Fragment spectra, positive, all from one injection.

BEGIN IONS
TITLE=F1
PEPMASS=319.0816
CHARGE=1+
153.018 100 C7H5O4+
178.026 8
193.050 56 C10H9O4+
319.081 24 C16H15O7+ (precursor)
END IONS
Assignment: Ion C16H15O7+, likely [M+H]+ of C16H14O7; structure open. It comes off at 7.4 min.

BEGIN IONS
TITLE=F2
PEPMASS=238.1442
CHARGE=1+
109.101 4
111.984 7
121.101 5 C9H13+
132.958 9
155.974 52
165.091 5 C10H13O2+
173.985 14
193.086 100 C11H13O3+
238.144 13 C13H20NO3+ (precursor)
END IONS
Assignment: Composition C13H20NO3+; not identified further. It comes off at 7.7 min.

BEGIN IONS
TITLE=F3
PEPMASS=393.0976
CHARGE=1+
107.049 13 C7H7O+
109.029 5 C6H5O2+
121.028 7 C7H5O2+
135.044 5 C8H7O2+
137.024 9 C7H5O3+
147.044 4 C9H7O2+
197.060 4 C13H9O2+
215.071 6 C13H11O3+
229.087 5 C14H13O3+
243.065 9 C14H11O4+
257.081 8 C15H13O4+
269.045 5 C15H9O5+
271.060 26 C15H11O5+
273.039 30 C14H9O6+
287.055 25 C15H11O6+
299.056 5
375.087 9 C22H15O6+
393.097 100 C22H17O7+ (precursor)
END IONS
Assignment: Best ion formula, uncertain: C22H17O7+. It comes off at 7.8 min.

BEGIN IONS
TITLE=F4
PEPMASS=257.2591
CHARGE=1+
123.044 5
132.958 9
133.961 5
150.970 4
191.972 15
192.974 16
215.990 3
240.232 100 C15H30NO+
257.259 12 C15H33N2O+ (precursor)
END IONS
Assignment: Ion C15H33N2O+, likely [M+H]+ of C15H32N2O; structure open. It comes off at 7.8 min.
Candidates for C15H32N2O [M+H]+, with the chance of each: 0.13 N-(3-aminopropyl)dodecanamide, CCCCCCCCCCCC(=O)NCCCN; 0.87 something else

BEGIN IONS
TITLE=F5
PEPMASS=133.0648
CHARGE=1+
79.054 2 C6H7+
89.002 14
90.001 4
98.007 5
99.006 1
101.011 2
103.054 1
105.070 28 C8H9+
117.959 4
119.958 1
133.065 100 C9H9O+ (precursor)
END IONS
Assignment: Composition C9H9O+; not identified further. It comes off at 7.9 min.

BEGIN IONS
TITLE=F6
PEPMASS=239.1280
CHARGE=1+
57.034 4 C3H5O+
59.050 85 C3H7O+
105.034 94 C7H5O+
117.091 4 C6H13O2+
155.975 8
156.977 10
163.075 100 C10H11O2+
174.988 4
191.107 3
END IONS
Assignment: Ion C13H19O4+, likely [M+H]+ of C13H18O4; structure open. It comes off at 7.9 min.
Candidates for C13H18O4 [M+H]+, with the chance of each: 0.14 2-[2-(2-methoxyethoxy)ethoxy]-1-phenylethanone, COCCOCCOCC(=O)c1ccccc1; 0.09 1-(2-hydroxypropoxy)propan-2-yl benzoate, CC(O)COCC(C)OC(=O)c1ccccc1; 0.77 something else

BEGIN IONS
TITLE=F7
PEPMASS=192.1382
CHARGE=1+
100.076 7 C5H10NO+
110.009 4
119.049 100 C8H7O+
128.019 13
192.138 95 C12H18NO+ (precursor)
END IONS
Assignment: Composition C12H18NO+; not identified further. Class: Benzene and substituted derivatives. It comes off at 8.1 min.

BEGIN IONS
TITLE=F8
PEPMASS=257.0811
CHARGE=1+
107.049 14 C7H7O+
117.034 4 C8H5O+
119.049 5 C8H7O+
123.044 7 C7H7O2+
132.958 16
133.960 8
135.044 55 C8H7O2+
147.044 7 C9H7O2+
150.970 5
163.039 100 C9H7O3+
174.965 4
191.972 24
192.974 28
211.075 10 C14H11O2+
215.990 4
229.086 52 C14H13O3+
239.070 48 C15H11O3+
257.081 26 C15H13O4+ (precursor)
END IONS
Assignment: Ion C15H13O4+, likely [M+H]+ of C15H12O4; structure open. It comes off at 8.1 min.
Candidates for C15H12O4 [M+H]+, with the chance of each: 0.07 5-hydroxy-3-(4-hydroxyphenyl)-2,3-dihydrochromen-4-one, O=C1c2c(O)cccc2OCC1c1ccc(O)cc1; 0.05 2-Dehydro-O-desmethylangolensin, C=C(C(=O)c1ccc(O)cc1O)c1ccc(O)cc1; 0.88 something else

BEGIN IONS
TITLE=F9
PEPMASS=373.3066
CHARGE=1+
70.065 25 C4H8N+
115.087 100 C5H11N2O+
116.071 9 C5H10NO2+
337.285 9 C20H37N2O2+
355.296 12 C20H39N2O3+
373.306 9 C20H41N2O4+ (precursor)
END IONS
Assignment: Ion C20H41N2O4+, likely [M+H]+ of C20H40N2O4; structure open. Class: Carboxylic acids and derivatives. It comes off at 8.6 min.

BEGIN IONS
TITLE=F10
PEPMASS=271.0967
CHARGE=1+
95.049 9 C6H7O+
107.049 15 C7H7O+
109.065 9 C7H9O+
121.065 14 C8H9O+
123.044 56 C7H7O2+
135.044 9 C8H7O2+
137.024 3 C7H5O3+
137.060 47 C8H9O2+
149.060 8 C9H9O2+
151.039 6 C8H7O3+
163.039 45 C9H7O3+
177.055 29 C10H9O3+
243.102 4 C15H15O3+
271.097 100 C16H15O4+ (precursor)
END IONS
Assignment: Ion C16H15O4+, likely [M+H]+ of C16H14O4; structure open. Class: Isoflavonoids. It comes off at 8.6 min.
Candidates for C16H14O4 [M+H]+, with the chance of each: 0.07 3-(4-hydroxyphenyl)-7-methoxy-2,3-dihydrochromen-4-one, COc1ccc2c(c1)OCC(c1ccc(O)cc1)C2=O (in silico); 0.06 Cc1c(O)ccc2c1OCC(c1ccc(O)cc1)C2=O; 0.04 Cc1cc(O)cc2c1C(=O)C(c1ccc(O)cc1)CO2; 0.04 4-(7,8-dihydro-6H-[1,3]dioxolo[4,5-g]chromen-7-yl)phenol, Oc1ccc(C2COc3cc4c(cc3C2)OCO4)cc1; 0.79 something else

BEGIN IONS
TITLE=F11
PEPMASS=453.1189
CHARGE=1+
107.049 100 C7H7O+
287.056 4 C15H11O6+
301.070 12 C16H13O6+
303.086 16 C16H15O6+
329.067 14 C17H13O7+
409.128 7 C23H21O7+
435.109 3
END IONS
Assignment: Composition C24H21O9+; not identified further. It comes off at 8.7 min.

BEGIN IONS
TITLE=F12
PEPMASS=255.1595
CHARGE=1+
57.070 7 C4H9+
95.086 6 C7H11+
107.086 4
109.101 14 C8H13+
111.080 3
123.117 3
125.096 5 C8H13O+
135.080 3
137.096 6 C9H13O+
139.075 13 C8H11O2+
149.132 7 C11H17+
151.148 10 C11H19+
167.143 8 C11H19O+
191.143 4 C13H19O+
193.159 4
195.138 100 C12H19O2+
237.149 3
255.159 12 C14H23O4+ (precursor)
END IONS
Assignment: Composition C14H23O4+; not identified further. It comes off at 8.8 min.

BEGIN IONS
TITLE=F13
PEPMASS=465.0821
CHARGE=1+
62.918 3
67.058 3
71.999 3
153.018 4 C7H5O4+
257.044 39 C14H9O5+
270.052 3
271.060 4 C15H11O5+
281.301 3
285.041 5
286.047 9 C15H10O6+•
287.054 11 C15H11O6+
398.788 4
421.093 34 C23H17O8+
447.072 11 C24H15O9+
465.082 100 C24H17O10+ (precursor)
END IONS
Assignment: Composition C24H17O10+; not identified further. It comes off at 8.8 min.

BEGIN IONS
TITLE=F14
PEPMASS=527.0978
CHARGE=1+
153.018 100 C7H5O4+
231.065 16 C13H11O4+
297.039 12 C16H9O6+
298.047 12 C16H10O6+•
299.019 6
323.055 3
337.034 4
375.087 4
401.066 6 C23H13O7+
527.096 7 C29H19O10+ (precursor)
END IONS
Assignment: Ion C29H19O10+, likely [M+H]+ of C29H18O10; structure open. It comes off at 9.0 min.

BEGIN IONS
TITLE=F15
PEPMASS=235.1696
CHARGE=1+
69.034 9 C4H5O+
107.085 3
109.101 6 C8H13+
123.117 4
125.096 41 C8H13O+
137.096 93 C9H13O+
151.112 66 C10H15O+
179.107 100 C11H15O2+
235.170 13 C15H23O2+ (precursor)
END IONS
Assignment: Ion C15H23O2+, likely [M+H]+ of C15H22O2; structure open. It comes off at 9.6 min.
Candidates for C15H22O2 [M+H]+, with the chance of each: 0.25 CC(C)=CC(=O)CC(C)C1CCC(C)=CC1=O; 0.04 3,7,11-trimethyl-9-oxododeca-2,7,10-trienal, CC(C)=CC(=O)C=C(C)CCCC(C)=CC=O; 0.03 CC(C)=CC(=O)CC1(C)C2CCC1(C)C(=O)C2; 0.68 something else

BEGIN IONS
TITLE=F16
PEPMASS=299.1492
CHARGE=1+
55.055 6 C4H7+
57.034 5 C3H5O+
61.029 5 C2H5O2+
69.034 84 C4H5O+
71.050 5 C4H7O+
83.049 30 C5H7O+
85.029 20 C4H5O2+
87.044 7 C4H7O2+
99.044 4 C5H7O2+
103.039 7 C4H7O3+
107.086 46 C8H11+
111.044 27 C6H7O2+
119.086 6 C9H11+
129.055 47 C6H9O3+
135.081 100 C9H11O+
147.065 26 C6H11O4+
165.076 16 C6H13O5+
END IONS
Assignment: Ion C15H23O6+, likely [M+H]+ of C15H22O6; structure open. It comes off at 10.3 min.
Candidates for C15H22O6 [M+H]+, with the chance of each: 0.14 Cc1ccc(C2OCC(O)C(C(O)C(O)CO)O2)cc1C; 0.11 Cc1ccc(C2OC(CO)C(O)C(C(O)CO)O2)cc1C; 0.05 Cc1ccc(C2OCC(O)C(C(O)C(O)CO)O2)c(C)c1; 0.70 something else

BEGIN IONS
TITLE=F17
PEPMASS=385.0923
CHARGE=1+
55.936 3
60.035 2
149.024 21 C8H5O3+
193.050 65 C10H9O4+
313.068 3
341.067 20 C18H13O7+
385.092 100 C20H17O8+ (precursor)
END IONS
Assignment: Composition C20H17O8+; not identified further. It comes off at 10.4 min.

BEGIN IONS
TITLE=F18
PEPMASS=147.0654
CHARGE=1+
55.055 30 C4H7+
59.050 3 C3H7O+
83.049 23 C5H7O+
101.060 100 C5H9O2+
105.954 3
111.044 47 C6H7O2+
123.964 11
129.055 22 C6H9O3+
147.065 5 C6H11O4+ (precursor)
END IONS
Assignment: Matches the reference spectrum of adipic acid. Formula C6H10O4, ion [M+H]+, structure O=C(O)CCCCC(=O)O. Class: Lipids and lipid-like molecules / Fatty Acyls. It comes off at 10.8 min.

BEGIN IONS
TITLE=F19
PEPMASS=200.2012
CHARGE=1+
55.055 1 C4H7+
57.070 5 C4H9+
69.070 1 C5H9+
71.086 2 C5H11+
74.060 3 C3H8NO+
76.933 1
83.086 1 C6H11+
88.076 14 C4H10NO+
100.076 1 C5H10NO+
102.091 8 C5H12NO+
116.107 2 C6H14NO+
117.960 12
130.123 1 C7H16NO+
135.970 2
158.986 1
200.201 100 C12H26NO+ (precursor)
END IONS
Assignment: Ion C12H26NO+, likely [M+H]+ of C12H25NO; structure open. Class: Fatty Acyls. It comes off at 10.8 min.
Candidates for C12H25NO [M+H]+, with the chance of each: 0.38 Dodecanamide, CCCCCCCCCCCC(N)=O; 0.06 N,N-Dimethyldecanamide, CCCCCCCCCC(=O)N(C)C; 0.56 something else

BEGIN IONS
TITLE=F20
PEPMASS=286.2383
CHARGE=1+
71.086 4
72.045 3
128.107 40 C7H14NO+
156.102 100 C8H14NO2+
174.113 18 C8H16NO3+
286.238 8 C16H32NO3+ (precursor)
END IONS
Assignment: Ion C16H32NO3+, likely [M+H]+ of C16H31NO3; structure open. It comes off at 10.8 min.

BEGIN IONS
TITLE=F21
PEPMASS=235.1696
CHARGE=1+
57.070 13 C4H9+
84.919 1
95.086 1
105.070 1
123.044 1 C7H7O2+
135.117 1 C10H15+
179.107 22 C11H15O2+
204.882 1
235.169 100 C15H23O2+ (precursor)
END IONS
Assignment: Composition C15H23O2+; not identified further. It comes off at 11.0 min.

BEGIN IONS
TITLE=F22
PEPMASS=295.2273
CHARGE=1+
67.055 16 C5H7+
71.086 39 C5H11+
79.054 16 C6H7+
81.070 25 C6H9+
91.054 10 C7H7+
93.070 38 C7H9+
95.086 22 C7H11+
99.081 29 C6H11O+
105.070 8 C8H9+
107.086 22 C8H11+
109.101 13 C8H13+
121.101 28 C9H13+
133.102 10 C10H13+
135.117 37 C10H15+
149.133 10 C11H17+
161.133 11 C12H17+
179.143 100 C12H19O+
277.216 42 C18H29O2+
END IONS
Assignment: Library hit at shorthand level: FA 18:3;O | C18H30O3 | [M+H]+. Belongs to fatty acid. It comes off at 11.1 min.

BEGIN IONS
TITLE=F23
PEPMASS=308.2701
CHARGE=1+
109.076 28 C6H9N2+
126.103 8 C6H12N3+
240.232 100 C15H30NO+
308.270 38 C18H34N3O+ (precursor)
END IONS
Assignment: Ion C18H34N3O+, likely [M+H]+ of C18H33N3O; structure open. Class: Fatty Acyls. It comes off at 11.2 min.
Candidates for C18H33N3O [M+H]+, with the chance of each: 0.15 CCCCCCCCCCCC(=O)NCCCn1cccn1 (in silico); 0.03 N-(3-imidazol-1-ylpropyl)dodecanamide, CCCCCCCCCCCC(=O)NCCCn1ccnc1; 0.82 something else

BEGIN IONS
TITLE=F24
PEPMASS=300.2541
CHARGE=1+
57.071 5 C4H9+
71.050 6 C4H7O+
86.060 100 C4H8NO+
95.086 6 C7H11+
100.076 8 C5H10NO+
101.060 3
118.086 9 C5H12NO2+
183.175 4 C12H23O+
200.201 21 C12H26NO+
268.227 29 C16H30NO2+
END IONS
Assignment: Ion C17H34NO3+, likely [M+H]+ of C17H33NO3; structure open. It comes off at 11.2 min.

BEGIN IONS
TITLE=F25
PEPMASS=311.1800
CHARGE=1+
91.054 28 C7H7+
105.070 100 C8H9+
143.085 3
167.085 6 C13H11+
181.101 3
193.101 10 C15H13+
205.102 13 C16H13+
207.117 5 C16H15+
219.118 7 C17H15+
233.133 8 C18H17+
END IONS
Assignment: Level 4: C24H23+. It comes off at 11.4 min.

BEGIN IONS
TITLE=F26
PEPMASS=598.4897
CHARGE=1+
51.019 4
61.057 4
87.044 5 C4H7O2+
89.060 100
97.038 4
133.086 72
177.112 17
327.198 6
371.228 38 C16H35O9+
598.487 5 C31H68NO9+ (precursor)
END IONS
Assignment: Ion C31H68NO9+, likely [M+NH4]+ of C31H64O9; structure open. It comes off at 11.6 min.
Candidates for C31H64O9 [M+NH4]+, with the chance of each: 0.26 CCCCCCCCCCCCCCCOCCOCCOCCOCCOCCOCCOCCOCCO; 0.05 CCCCCCCCCCCCCC(C)OCCOCCOCCOCCOCCOCCOCCOCCO (in silico); 0.04 CC(C)CCCC(C)CCCC(C)CCOCCOCCOCCOCCOCCOCCOCCOCCO; 0.65 something else

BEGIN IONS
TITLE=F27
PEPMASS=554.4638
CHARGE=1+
78.059 4
89.060 100
133.086 89
161.076 4
177.112 24
203.159 4
221.139 5
239.147 4
278.095 4
327.202 74 C14H31O8+
362.109 5
554.462 14 C29H64NO8+ (precursor)
END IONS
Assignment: Ion C29H64NO8+, likely [M+NH4]+ of C29H60O8; structure open. It comes off at 11.6 min.
Candidates for C29H60O8 [M+NH4]+, with the chance of each: 0.24 CCCCCCCCCCCCCCCOCCOCCOCCOCCOCCOCCOCCO; 0.06 CCCCCCCCCCCCCC(C)OCCOCCOCCOCCOCCOCCOCCO (in silico); 0.70 something else

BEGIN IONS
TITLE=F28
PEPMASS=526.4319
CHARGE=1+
89.060 100
133.086 69
156.012 3
171.890 3
177.112 13
212.172 3
239.148 5 C10H23O6+
283.176 3
327.202 52 C14H31O8+
377.288 4
END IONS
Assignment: Ion C27H60NO8+, likely [M+NH4]+ of C27H56O8; structure open. Class: Organooxygen compounds. It comes off at 11.6 min.
Candidates for C27H56O8 [M+NH4]+, with the chance of each: 0.19 CCCCCCCCCCCCCOCCOCCOCCOCCOCCOCCOCCO; 0.10 CCCCCCCCCCCC(C)OCCOCCOCCOCCOCCOCCOCCO (in silico); 0.71 something else

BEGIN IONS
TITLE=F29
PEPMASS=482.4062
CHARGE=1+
74.097 13
88.036 4
89.060 100
133.086 69
138.036 4
175.820 4
177.112 16
195.124 6 C8H19O5+
197.902 4
205.172 4
239.148 4 C10H23O6+
283.175 59 C12H27O7+
400.461 4
444.454 4
END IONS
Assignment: Ion C25H56NO7+, likely [M+NH4]+ of C25H52O7; structure open. Class: Organooxygen compounds. It comes off at 11.7 min.
Candidates for C25H52O7 [M+NH4]+, with the chance of each: 0.28 CCCCCCCCCCCCCOCCOCCOCCOCCOCCOCCO; 0.06 CCCCCCCCCCCC(C)OCCOCCOCCOCCOCCOCCO (in silico); 0.66 something else

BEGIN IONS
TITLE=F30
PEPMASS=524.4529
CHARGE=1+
66.002 4
66.976 4
74.043 4
74.097 11
89.060 77
91.888 8
102.975 4
120.019 4
133.086 58
163.963 5
177.112 14
196.102 5
283.175 100 C12H27O7+
331.822 5
524.452 9 C28H62NO7+ (precursor)
END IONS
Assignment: Ion C28H62NO7+, likely [M+NH4]+ of C28H58O7; structure open. It comes off at 11.8 min.
Candidates for C28H58O7 [M+NH4]+, with the chance of each: 0.45 CCCCCCCCCCCCCCCCOCCOCCOCCOCCOCCOCCO; 0.04 CCCCCCCCCCCCCCC(C)OCCOCCOCCOCCOCCOCCO (in silico); 0.51 something else

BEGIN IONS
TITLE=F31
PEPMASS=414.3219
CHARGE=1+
57.070 10 C4H9+
71.086 11 C5H11+
130.050 100 C5H8NO3+
172.061 3
190.071 43 C7H12NO5+
242.175 40 C13H24NO3+
302.196 31 C15H28NO5+
414.322 29 C23H44NO5+ (precursor)
END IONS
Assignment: Ion C23H44NO5+, likely [M+H]+ of C23H43NO5; structure open. It comes off at 12.1 min.

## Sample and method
Organism: Akkermansia muciniphila
Acquired on: Q Exactive
Material: bacterial culture
Method: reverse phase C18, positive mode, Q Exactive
Medium: PBS 1x enriched with chemical compounds
Setting: anaerobic
Extract: methanol-water 1:1
Time: 120 h
Title: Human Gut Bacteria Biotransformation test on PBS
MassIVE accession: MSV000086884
